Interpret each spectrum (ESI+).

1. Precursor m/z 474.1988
HIGH (30-100%)	159.0918 [C10H11N2+]
MID (5-30%)	116.0706 [C5H10NO2+]	187.0867 [C11H11N2O+]	284.1030 [C15H14N3O3+ (C7H14N2O4 lost)]	285.1234 [C16H17N2O3+ (C6H11N3O4 lost)]	302.1501 [C16H20N3O3+ (C6H8N2O4 lost)]	341.1246 [C17H17N4O4+ (C5H11NO3 lost)]
LOW (0-5%)	160.0950	323.1140	359.1354
ID: Ion C22H28N5O7+, likely [M+H]+ of C22H27N5O7; structure open. Class: Carboxylic acids and derivatives. Estimated probability 1.00. Retention 2.5 min.
Structure candidates for C22H27N5O7 [M+H]+, most likely first: NCC(=O)NC(CC(=O)O)C(=O)NC(Cc1c[nH]c2ccccc12)C(=O)N1CCCC1C(=O)O (in silico): 0.22; other: 0.78

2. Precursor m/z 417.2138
HIGH (30-100%)	116.0707 [C5H10NO2+]	120.0809 [C8H10N+]	127.0867 [C6H11N2O+]	155.0816 [C7H11N2O2+]	255.1704 [C13H23N2O3+ (C8H6N2O2 lost)]	302.1501 [C16H20N3O3+ (C5H9NO2 lost)]
MID (5-30%)	263.1391 [C14H19N2O3+ (C7H10N2O2 lost)]	274.1188 [C14H16N3O3+ (C7H13NO2 lost)]	274.1550 [C15H20N3O2+ (C6H9NO3 lost)]	284.1031 [C15H14N3O3+ (C6H15NO2 lost)]
ID: Ion C21H29N4O5+, likely [M+H]+ of C21H28N4O5; structure open. Class: Polypeptides. Estimated probability 0.98. Retention 2.5 min.
Structure candidates for C21H28N4O5 [M+H]+, most likely first: NCC(=O)N1CCCC1C(=O)NC(Cc1ccccc1)C(=O)N1CCCC1C(=O)O (in silico): 0.16; other: 0.84

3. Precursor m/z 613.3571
HIGH (30-100%)	284.1243 [C12H18N3O5+]	369.2136	383.1928 [C17H27N4O6+]	397.2085 [C18H29N4O6+]	468.2822 [C22H38N5O6+ (C6H11NO3 lost)]	496.2771 [C23H38N5O7+ (C5H11NO2 lost)]	514.2876 [C23H40N5O8+ (C5H9NO lost)]	613.3575 [C28H49N6O9+ (precursor)]
MID (5-30%)	169.1338 [C9H17N2O+]	355.1978
ID: Ion C28H49N6O9+, likely [M+H]+ of C28H48N6O9; structure open. Estimated probability 0.94. Retention 2.6 min.

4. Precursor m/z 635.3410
HIGH (30-100%)	314.1712 [C14H24N3O5+]
MID (5-30%)	211.1443 [C11H19N2O2+]	217.1185	296.1608 [C14H22N3O4+]	315.1748
LOW (0-5%)	183.1492 [C10H19N2O+]	199.1076 [C9H15N2O3+]	227.1027 [C10H15N2O4+]	391.2343	419.2297
ID: Ion C30H47N6O9+, likely [M+H]+ of C30H46N6O9; structure open. Class: Polypeptides. Estimated probability 0.91. Retention 2.7 min.
Structure candidates for C30H46N6O9 [M+H]+, most likely first: CC(C)CC(NC(=O)C1CCCN1C(=O)C1CCC(=O)N1)C(=O)N1CCCC1C(=O)N1CCCC1C(=O)NC(C(=O)O)C(C)O (in silico): 0.13; CCC(C)C(NC(=O)C1CCCN1C(=O)C1CCC(=O)N1)C(=O)N1CCCC1C(=O)N1CCCC1C(=O)NC(C(=O)O)C(C)O (in silico): 0.03; other: 0.84

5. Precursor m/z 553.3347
HIGH (30-100%)	212.1031 [C9H14N3O3+]	229.1548 [C11H21N2O3+]	325.1872 [C15H25N4O4+]	440.2506 [C20H34N5O6+ (C6H11NO lost)]	553.3348 [C26H45N6O7+ (precursor)]
MID (5-30%)	183.1493 [C10H19N2O+]	211.1443 [C11H19N2O2+]	309.1437 [C15H21N2O5+]	326.1713 [C15H24N3O5+]	343.1978 [C15H27N4O5+]
ID: Ion C26H45N6O7+, likely [M+H]+ of C26H44N6O7; structure open. Estimated probability 0.99. Retention 2.7 min.

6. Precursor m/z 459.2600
HIGH (30-100%)	169.1337 [C9H17N2O+]	197.1286 [C10H17N2O2+]	263.1392 [C14H19N2O3+ (C10H16N2O2 lost)]	360.1921 [C19H26N3O4+ (C5H9NO lost)]
MID (5-30%)	126.0550 [C6H8NO2+]	361.1955
LOW (0-5%)	129.1023 [C6H13N2O+]	195.1131 [C10H15N2O2+]	346.1376	459.2604 [C24H35N4O5+ (precursor)]
ID: Ion C24H35N4O5+, likely [M+H]+ of C24H34N4O5; structure open. Class: Polypeptides. Estimated probability 0.99. Retention 2.7 min.
Structure candidates for C24H34N4O5 [M+H]+, most likely first: CC(C)C(N)C(=O)N1CCCC1C(=O)N1CCCC1C(=O)NC(Cc1ccccc1)C(=O)O (in silico): 0.23; other: 0.77

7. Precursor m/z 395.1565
HIGH (30-100%)	291.1339 [C15H19N2O4+ (C2H4N2O3 lost)]	335.1238 [C16H19N2O6+ (CH4N2O lost)]	352.1504 [C16H22N3O6+ (HNCO lost)]	378.1297 [C17H20N3O7+ (NH3 lost)]
MID (5-30%)	147.0917 [C9H11N2+]	175.0866 [C10H11N2O+]	217.0973 [C12H13N2O2+ (C5H10N2O5 lost)]	218.0924 [C11H12N3O2+ (C6H11NO5 lost)]	219.0765 [C11H11N2O3+ (C6H12N2O4 lost)]	247.1441 [C14H19N2O2+ (C3H4N2O5 lost)]
ID: Ion formula C17H23N4O7+; adduct and structure open. Estimated probability 0.93. Retention 2.7 min.

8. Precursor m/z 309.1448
HIGH (30-100%)	175.0867 [C10H11N2O+ (C5H10O4 lost)]	291.1340 [C15H19N2O4+ (H2O lost)]	309.1446 [C15H21N2O5+ (precursor)]
MID (5-30%)	273.1233 [C15H17N2O3+ (2 H2O lost)]	292.1374
LOW (0-5%)	176.0900	217.0973	255.1128
ID: Ion formula C15H21N2O5+; adduct and structure open. Class: Diazanaphthalenes. Estimated probability 1.00. Retention 2.8 min.

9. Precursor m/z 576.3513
HIGH (30-100%)	183.1493 [C10H19N2O+]	211.1442 [C11H19N2O2+]	223.1555 [C11H19N4O+]	251.1504 [C12H19N4O2+]	326.2076
MID (5-30%)	110.0713 [C5H8N3+]	116.0707 [C5H10NO2+]	229.1548 [C11H21N2O3+]	252.1541	461.2871 [C23H37N6O4+ (C5H9NO2 lost)]
ID: Ion C28H46N7O6+, likely [M+H]+ of C28H45N7O6; structure open. Class: Polypeptides. Estimated probability 0.98. Retention 2.8 min.
Structure candidates for C28H45N7O6 [M+H]+, most likely first: CC(C)CC(NC(=O)C1CCCN1C(=O)C(CC(C)C)NC(=O)C(N)Cc1cnc[nH]1)C(=O)N1CCCC1C(=O)O: 0.13; CCC(C)C(NC(=O)C1CCCN1C(=O)C(NC(=O)C(N)Cc1cnc[nH]1)C(C)CC)C(=O)N1CCCC1C(=O)O (in silico): 0.04; CCC(C)C(NC(=O)C(N)Cc1cnc[nH]1)C(=O)N1CCCC1C(=O)NC(CC(C)C)C(=O)N1CCCC1C(=O)O (in silico): 0.03; other: 0.80

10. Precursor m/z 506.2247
HIGH (30-100%)	263.1392 [C14H19N2O3+]
MID (5-30%)	112.0394 [C5H6NO2+]	129.1023 [C6H13N2O+]	167.0816 [C8H11N2O2+]	226.0824 [C9H12N3O4+]	264.1427	278.1136 [C13H16N3O4+]	343.1291 [C18H19N2O5+ (C5H13N3O3 lost)]	471.1879 [C23H27N4O7+ (H2O + NH3 lost)]
LOW (0-5%)	120.0809
ID: Ion C23H32N5O8+, likely [M+H]+ of C23H31N5O8; structure open. Estimated probability 0.96. Retention 2.8 min.
Structure candidates for C23H31N5O8 [M+H]+, most likely first: CC(=O)NC(CO)C(=O)NC(CC(N)=O)C(=O)N1CCCC1C(=O)NC(Cc1ccccc1)C(=O)O (in silico): 0.16; other: 0.84

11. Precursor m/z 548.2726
HIGH (30-100%)	270.1087 [C11H16N3O5+]	435.1878 [C20H27N4O7+ (C6H11NO lost)]	548.2716 [C26H38N5O8+ (precursor)]
MID (5-30%)	120.0809 [C8H10N+]	155.0817 [C7H11N2O2+]	166.0864 [C9H12NO2+]	183.1493 [C10H19N2O+]	211.1443 [C11H19N2O2+]	263.1392 [C14H19N2O3+]	383.1926 [C17H27N4O6+ (C9H11NO2 lost)]
ID: Ion C26H38N5O8+, likely [M+H]+ of C26H37N5O8; structure open. Class: Polypeptides. Estimated probability 0.99. Retention 2.8 min.

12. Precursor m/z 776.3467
HIGH (30-100%)	203.1027 [C8H15N2O4+]	340.1506	383.1927	411.1877
MID (5-30%)	136.0758 [C8H10NO+]	197.1285 [C10H17N2O2+]	225.1235 [C11H17N2O3+]	341.1540	366.1662	412.1909
ID: Ion C35H50N7O13+, likely [M+H]+ of C35H49N7O13; structure open. Class: Polypeptides. Estimated probability 0.96. Retention 2.8 min.
Structure candidates for C35H49N7O13 [M+H]+, most likely first: CC(C)CC(NC(=O)C1CCC(=O)N1)C(=O)NC(CC(=O)O)C(=O)NC(C)C(=O)NC(Cc1ccc(O)cc1)C(=O)N1CCCC1C(=O)NC(CO)C(=O)O (in silico): 0.10; other: 0.90

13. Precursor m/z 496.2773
HIGH (30-100%)	183.1493 [C10H19N2O+]	266.1137 [C12H16N3O4+]	351.2029 [C17H27N4O4+ (C6H11NO3 lost)]
MID (5-30%)	211.1442 [C11H19N2O2+]	352.2062	379.1978 [C18H27N4O5+ (C5H11NO2 lost)]
LOW (0-5%)	183.0765	238.1188 [C11H16N3O3+]	267.1172	328.2233 [C16H30N3O4+ (C7H8N2O3 lost)]
ID: Ion C23H38N5O7+, likely [M+H]+ of C23H37N5O7; structure open. Class: Polypeptides. Estimated probability 0.99. Retention 2.8 min.
Structure candidates for C23H37N5O7 [M+H]+, most likely first: CCC(C)C(NC(=O)C1CCCN1C(=O)CNC(=O)C1CCC(=O)N1)C(=O)NC(C(=O)O)C(C)C (in silico): 0.15; CC(C)CC(NC(=O)C1CCCN1C(=O)CNC(=O)C1CCC(=O)N1)C(=O)NC(C(=O)O)C(C)C (in silico): 0.04; other: 0.81

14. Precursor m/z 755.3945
HIGH (30-100%)	212.1031 [C9H14N3O3+]	229.1549 [C11H21N2O3+]	440.2506
MID (5-30%)	184.1082 [C8H14N3O2+]	230.1584
LOW (0-5%)	167.0817	195.0765 [C9H11N2O3+]	316.1505	343.1977	441.2548
ID: Ion C33H55N8O12+, likely [M+H]+ of C33H54N8O12; structure open. Estimated probability 0.94. Retention 2.9 min.

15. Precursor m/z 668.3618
HIGH (30-100%)	212.1030 [C9H14N3O3+]	229.1548 [C11H21N2O3+]
MID (5-30%)	184.1081 [C8H14N3O2+]	230.1583	440.2505
LOW (0-5%)	195.0764	201.1234	213.1067	343.1979	441.2537
ID: Ion C30H50N7O10+, likely [M+H]+ of C30H49N7O10; structure open. Estimated probability 1.00. Retention 2.9 min.

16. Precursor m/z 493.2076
HIGH (30-100%)	188.0707 [C11H10NO2+]	201.1023 [C12H13N2O+]	205.0973 [C11H13N2O2+]	229.0974 [C13H13N2O2+]	247.1079 [C13H15N2O3+]
MID (5-30%)	130.0652 [C9H8N+]	159.0918 [C10H11N2+]	187.0867 [C11H11N2O+]	202.1057	263.1393 [C14H19N2O3+]
ID: Ion formula C26H29N4O6+; adduct and structure open. Class: Carboxylic acids and derivatives. Estimated probability 0.98. Retention 2.9 min.

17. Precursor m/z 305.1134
HIGH (30-100%)	159.0917 [C10H11N2+ tryptophan immonium]	188.0706 [C11H10NO2+ (piece *C(Cc1c[nH]c2ccccc12)C(=O)O)]	259.1078 [C14H15N2O3+ (CH2O2 lost)]
MID (5-30%)	130.0652 [C9H8N+ indolylmethyl (quinolinium)]	146.0600 [C9H8NO+ (C6H9NO4 lost)]	189.0739	205.0972 [C11H13N2O2+ (piece *NC(Cc1c[nH]c2ccccc12)C(=O)O)]	241.0971 [C14H13N2O2+ (CH2O2 + H2O lost)]	269.0920 [C15H13N2O3+ (2 H2O lost)]	287.1026 [C15H15N2O4+ (H2O lost)]
ID: [M+H]+, C15H16N2O5, O=C(O)CCC(=O)NC(Cc1c[nH]c2ccccc12)C(=O)O, 2-(3-carboxypropanoylamino)-3-indol-3-ylpropanoic acid [level 2]. Retention 2.9 min.

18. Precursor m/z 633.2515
HIGH (30-100%)	497.2357
MID (5-30%)	276.0983 [C13H14N3O4+]	293.1248 [C13H17N4O4+]	361.2196 [C14H29N6O5+]	429.1404	479.2256	498.2387	633.2516 [C28H37N6O11+ (precursor)]
LOW (0-5%)	251.1025 [C12H15N2O4+]	392.1932
ID: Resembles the [M+H]+ spectrum of Mirubactin (N=C(N)NCCCC(NC(=O)c1cccc(O)c1O)C(=O)NC(CCCN(C=O)OC(=O)c1cccc(O)c1O)C(=O)O, m/z 605.2202); the precursor differs by +C2H4. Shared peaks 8, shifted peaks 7. Ion C28H37N6O11+, neutral C28H36N6O11. The scaffold is a hypothesis. Retention 3.0 min.

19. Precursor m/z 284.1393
HIGH (30-100%)	130.0652 [C9H8N+ indolylmethyl (quinolinium)]
MID (5-30%)	131.0685	132.0808 [C9H10N+ (piece *Cc1c[nH]c2ccccc12)]	170.0601 [C11H8NO+ (C5H10N2O lost)]	284.1393 [C16H18N3O2+ (precursor)]
LOW (0-5%)	115.0866 [C5H11N2O+ (C11H7NO lost)]	153.0660 [C7H9N2O2+ (piece *C1NC(=O)C2CCCN2C1=O)]
ID: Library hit: cyclo(L-Trp-L-Pro); C16H17N3O2; [M+H]+; O=C1NC(Cc2c[nH]c3ccccc23)C(=O)N2CCCC12. Retention 3.0 min.

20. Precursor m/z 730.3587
HIGH (30-100%)	226.1552 [C11H20N3O2+]	244.1658 [C11H22N3O3+]	730.3607 [C35H52N7O8S+ (precursor)]
MID (5-30%)	129.1023 [C6H13N2O+]	147.1129 [C6H15N2O2+]	217.1339 [C13H17N2O+]	227.1035	340.1329	488.2870	512.2098
ID: Ion C35H52N7O8S+, likely [M+H]+ of C35H51N7O8S; structure open. Estimated probability 0.91. Retention 3.1 min.
Structure candidates for C35H51N7O8S [M+H]+, most likely first: CSCCC(NC(=O)C1CCC(=O)N1)C(=O)N1CCCC1C(=O)NC(Cc1ccccc1)C(=O)N1CCCC1C(=O)NC(CCCCN)C(=O)O (in silico): 0.23; other: 0.77

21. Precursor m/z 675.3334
HIGH (30-100%)	263.1393 [C14H19N2O3+]	300.1192 [C12H18N3O6+]	413.2033 [C18H29N4O7+]	675.3353 [C32H47N6O10+ (precursor)]
MID (5-30%)	183.1493 [C10H19N2O+]	213.0871 [C9H13N2O4+]	350.1714 [C17H24N3O5+]	385.2083	395.1927	562.2512 [C26H36N5O9+ (C6H11NO lost)]
ID: Ion C32H47N6O10+, likely [M+H]+ of C32H46N6O10; structure open. Estimated probability 0.94. Retention 3.1 min.

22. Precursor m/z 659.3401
HIGH (30-100%)	227.1027 [C10H15N2O4+]	344.1817 [C15H26N3O6+]
MID (5-30%)	120.0808 [C8H10N+]	141.1022 [C7H13N2O+]	169.0972 [C8H13N2O2+]	199.1077 [C9H15N2O3+]	229.1183 [C10H17N2O4+]	245.1285 [C14H17N2O2+]	491.2503 [C24H35N4O7+ (C8H12N2O2 lost)]	659.3403 [C32H47N6O9+ (precursor)]
ID: Ion C32H47N6O9+, likely [M+H]+ of C32H46N6O9; structure open. Class: Carboxylic acids and derivatives. Estimated probability 1.00. Retention 3.1 min.
Structure candidates for C32H46N6O9 [M+H]+, most likely first: CC(N)C(=O)N1CCCC1C(=O)NC(Cc1ccccc1)C(=O)N1CCCC1C(=O)NC(CCC(=O)O)C(=O)NC(C(=O)O)C(C)C (in silico): 0.23; other: 0.77

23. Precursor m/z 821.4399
HIGH (30-100%)	169.1336 [C9H17N2O+]	215.1392 [C10H19N2O3+]	338.1348	409.2084	437.2032
MID (5-30%)	197.1285 [C10H17N2O2+]	272.1606	385.2446	550.2872	581.3661
ID: Ion C38H61N8O12+, likely [M+H]+ of C38H60N8O12; structure open. Class: Polypeptides. Estimated probability 0.93. Retention 3.5 min.
Structure candidates for C38H60N8O12 [M+H]+, most likely first: CC(C)CC(NC(=O)C(NC(=O)C1CCCN1C(=O)C(CCC(=O)O)NC(=O)C1CCC(=O)N1)C(C)C)C(=O)NCC(=O)N1CCCC1C(=O)NC(C(=O)O)C(C)C (in silico): 0.20; other: 0.80

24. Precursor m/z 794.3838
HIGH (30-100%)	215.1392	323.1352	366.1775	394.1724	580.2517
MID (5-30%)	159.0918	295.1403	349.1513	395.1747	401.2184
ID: Not annotated. Retention 3.6 min.

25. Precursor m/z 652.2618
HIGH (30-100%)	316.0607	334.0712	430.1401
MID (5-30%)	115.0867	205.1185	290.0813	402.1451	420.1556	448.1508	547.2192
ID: Not annotated. Retention 3.7 min.

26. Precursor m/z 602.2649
HIGH (30-100%)	217.1338 [C13H17N2O+]	245.1286 [C14H17N2O2+]	340.1328 [C15H22N3O4S+]
MID (5-30%)	116.0707 [C5H10NO2+]	218.1373	257.0959	263.1391 [C14H19N2O3+]	360.1920	540.0889
LOW (0-5%)	459.2055 [C23H31N4O4S+ (C6H9NO3 lost)]
ID: Ion C29H40N5O7S+, likely [M+H]+ of C29H39N5O7S; structure open. Estimated probability 0.97. Retention 3.9 min.
Structure candidates for C29H39N5O7S [M+H]+, most likely first: CSCCC(NC(=O)C1CCC(=O)N1)C(=O)N1CCCC1C(=O)NC(Cc1ccccc1)C(=O)N1CCCC1C(=O)O (in silico): 0.22; other: 0.78

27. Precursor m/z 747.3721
HIGH (30-100%)	233.1287 [C13H17N2O2+]	261.1236 [C14H17N2O3+]
MID (5-30%)	116.0707 [C5H10NO2+]	234.1325	372.1923 [C20H26N3O4+]	376.1872 [C19H26N3O5+]	469.2451
LOW (0-5%)	262.1267	279.1340	611.2823
ID: Ion C39H51N6O9+, likely [M+H]+ of C39H50N6O9; structure open. Class: Polypeptides. Estimated probability 0.95. Retention 4.2 min.

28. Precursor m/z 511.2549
HIGH (30-100%)	255.1130 [C15H15N2O2+]	283.1079 [C16H15N2O3+]
MID (5-30%)	227.1181 [C14H15N2O+]	229.1549 [C11H21N2O3+]	256.1164
LOW (0-5%)	130.0651	173.1175	284.1116
ID: Ion C27H35N4O6+, likely [M+H]+ of C27H34N4O6; structure open. Estimated probability 0.95. Retention 4.4 min.

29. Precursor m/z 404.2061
HIGH (30-100%)	105.0700 [C8H9+]	121.0649 [C8H9O+]
MID (5-30%)	129.0547 [C6H9O3+]	147.0653 [C6H11O4+]
LOW (0-5%)	106.0733	111.0441	119.0493	267.1228
ID: Ion C22H30NO6+, likely [M+NH4]+ of C22H26O6; structure open. Estimated probability 0.96. Retention 5.8 min.
Structure candidates for C22H26O6 [M+NH4]+, most likely first: Cc1ccc(C2OC3COC(c4ccc(C)cc4)OC3C(C(O)CO)O2)cc1: 0.47; Cc1ccc(C2OCC(C(O)C(O)C3COC(c4ccc(C)cc4)O3)O2)cc1: 0.09; Cc1ccccc1C1OC2COC(c3ccccc3C)OC2C(C(O)CO)O1: 0.04; Cc1ccc(C2OCC(C3OC(c4ccc(C)cc4)OC3C(O)CO)O2)cc1: 0.03; other: 0.37

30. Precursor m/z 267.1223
HIGH (30-100%)	121.0649 [C8H9O+ (C6H10O4 lost)]
MID (5-30%)	105.0699 [C8H9+ (C6H10O5 lost)]	111.0441 [C6H7O2+ (C8H12O3 lost)]	122.0681	129.0546 [C6H9O3+ (C8H10O2 lost)]	147.0653 [C6H11O4+ (C8H8O lost)]
LOW (0-5%)	123.0806	169.0860	267.1207 [C14H19O5+ (precursor)]
ID: Ion formula C14H19O5+; adduct and structure open. Estimated probability 0.99. Retention 5.9 min.

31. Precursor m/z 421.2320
HIGH (30-100%)	321.1439 [C12H27NaO6P+ (C6H12O lost)]	421.2328 [C18H39NaO7P+ (precursor)]
MID (5-30%)	146.9818 [C2H5NaO4P+]	203.0443 [C6H13NaO4P+]	221.0550 [C6H15NaO5P+]
LOW (0-5%)	101.0598 [C5H9O2+]	113.0597 [C6H9O2+]	115.0754 [C6H11O2+]	123.0805 [C8H11O+]	322.1476
ID: Ion C18H39NaO7P+, likely [M+Na]+ of C18H39O7P; structure open. Class: Organic phosphoric acids and derivatives. Estimated probability 0.98. Retention 7.5 min.
Structure candidates for C18H39O7P [M+Na]+, most likely first: Tri(butoxyethyl)phosphate, CCCCOCCOP(=O)(OCCOCCCC)OCCOCCCC: 0.17; other: 0.83

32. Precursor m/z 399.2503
HIGH (30-100%)	199.0730 [C6H16O5P+]
MID (5-30%)	101.0962	142.1227	143.0105 [C2H8O5P+]	299.1619 [C12H28O6P+ (piece *OP(=O)(OCCOCCCC)OCCOCCCC)]
LOW (0-5%)	124.9999 [C2H6O4P+]	200.0763	225.0886 [C8H18O5P+ (C10H22O2 lost)]	243.0995 [C8H20O6P+ (C10H20O lost)]	296.2950
ID: C18H39O7P, seen as [M+H]+. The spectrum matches Tri(butoxyethyl)phosphate, CCCCOCCOP(=O)(OCCOCCCC)OCCOCCCC (MSI level 2). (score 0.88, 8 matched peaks). Retention 7.5 min.

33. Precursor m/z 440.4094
HIGH (30-100%)	340.3212 [C21H42NO2+ (C6H12O lost)]	440.4101 [C27H54NO3+ (precursor)]
MID (5-30%)	283.2632 [C18H35O2+ (C9H19NO lost)]	300.2898 [C18H38NO2+ (C9H16O lost)]	341.3244
LOW (0-5%)	102.0913	123.0416	123.1168	284.2666	384.3480
ID: Ion C27H54NO3+, likely [M+H]+ of C27H53NO3; structure open. Estimated probability 0.96. Retention 7.5 min.
Structure candidates for C27H53NO3 [M+H]+, most likely first: CCCCCCCCCCCCCCCC(=O)OCCN1C(C)(C)CC(O)CC1(C)C (in silico): 0.21; other: 0.79

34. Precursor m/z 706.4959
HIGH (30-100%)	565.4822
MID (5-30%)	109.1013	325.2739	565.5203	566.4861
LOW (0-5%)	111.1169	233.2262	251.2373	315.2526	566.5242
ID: Not annotated. Retention 7.6 min.

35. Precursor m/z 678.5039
HIGH (30-100%)	537.4880 [C34H65O4+ (C2H8NO4P lost)]
MID (5-30%)	109.1012 [C8H13+]	133.0860	291.2320 [C19H31O2+]	538.4915
LOW (0-5%)	111.1169	123.1169 [C9H15+]	165.0914	177.1124	247.2058 [C17H27O+]
ID: Level 3: PE 31:0 | C36H72NO8P | [M+H]+. Only the total of carbons and double bonds is known. Retention 7.6 min.

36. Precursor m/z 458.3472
HIGH (30-100%)	121.0649 [C8H9O+]	133.0860	165.0912 [C10H13O2+]	209.1173 [C12H17O3+]	315.1804 [C16H27O6+ (C9H21N lost)]
MID (5-30%)	123.0417	177.1122	247.2059 [C17H27O+]	291.2320	316.1838
ID: Ion C25H48NO6+, likely [M+NH4]+ of C25H44O6; structure open. Class: Benzene and substituted derivatives. Estimated probability 0.97. Retention 7.7 min.
Structure candidates for C25H44O6 [M+NH4]+, most likely first: CCCCCCC(C)(C)c1ccc(OCCOCCOCCOCCOCCO)cc1: 0.43; CCCCCCCCCc1ccc(OCCOCCOCCOCCOCCO)cc1: 0.11; CCCCCC(C)(CC)c1ccc(OCCOCCOCCOCCOCCO)cc1: 0.04; CCC(C)CCC(CC)c1ccc(OCCOCCOCCOCCOCCO)cc1: 0.04; other: 0.38

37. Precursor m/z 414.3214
HIGH (30-100%)	121.0649 [C8H9O+]	165.0912 [C10H13O2+]	271.1542 [C14H23O5+ (C9H21N lost)]
MID (5-30%)	133.0860	177.1121	183.1017 [C10H15O3+]	209.1174 [C12H17O3+]	272.1575	291.2321
LOW (0-5%)	119.0857 [C9H11+]
ID: Ion C23H44NO5+, likely [M+NH4]+ of C23H40O5; structure open. Estimated probability 0.94. Retention 7.7 min.
Structure candidates for C23H40O5 [M+NH4]+, most likely first: CCCCCCC(C)(C)c1ccc(OCCOCCOCCOCCO)cc1: 0.08; nonoxynol 4, CCCCCCCCCc1ccc(OCCOCCOCCOCCO)cc1: 0.06; other: 0.86

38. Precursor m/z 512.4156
HIGH (30-100%)	133.0860 [C6H13O3+]	327.2017 [C14H31O8+ (C12H27N lost)]
MID (5-30%)	177.1123 [C8H17O4+]	239.1491 [C10H23O6+]	283.1757 [C12H27O7+]
LOW (0-5%)	123.0418	123.0804	130.0863	221.1386 [C10H21O5+]	328.2047
ID: Ion C26H58NO8+, likely [M+NH4]+ of C26H54O8; structure open. Class: Organooxygen compounds. Estimated probability 0.96. Retention 7.8 min.
Structure candidates for C26H54O8 [M+NH4]+, most likely first: Dodecylheptaglycol, CCCCCCCCCCCCOCCOCCOCCOCCOCCOCCOCCO: 0.38; CCCCCCCCCCC(C)OCCOCCOCCOCCOCCOCCOCCO (in silico): 0.04; CCCCCCCC(CCCC)OCCOCCOCCOCCOCCOCCOCCO: 0.04; other: 0.54

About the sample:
Species: Streptomyces sp.
Instrument: Q Exactive
Method: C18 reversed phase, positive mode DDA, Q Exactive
Medium: ISP-2 agar
Extract: methanol
Material: culture extract
Time: 14 days
Dataset: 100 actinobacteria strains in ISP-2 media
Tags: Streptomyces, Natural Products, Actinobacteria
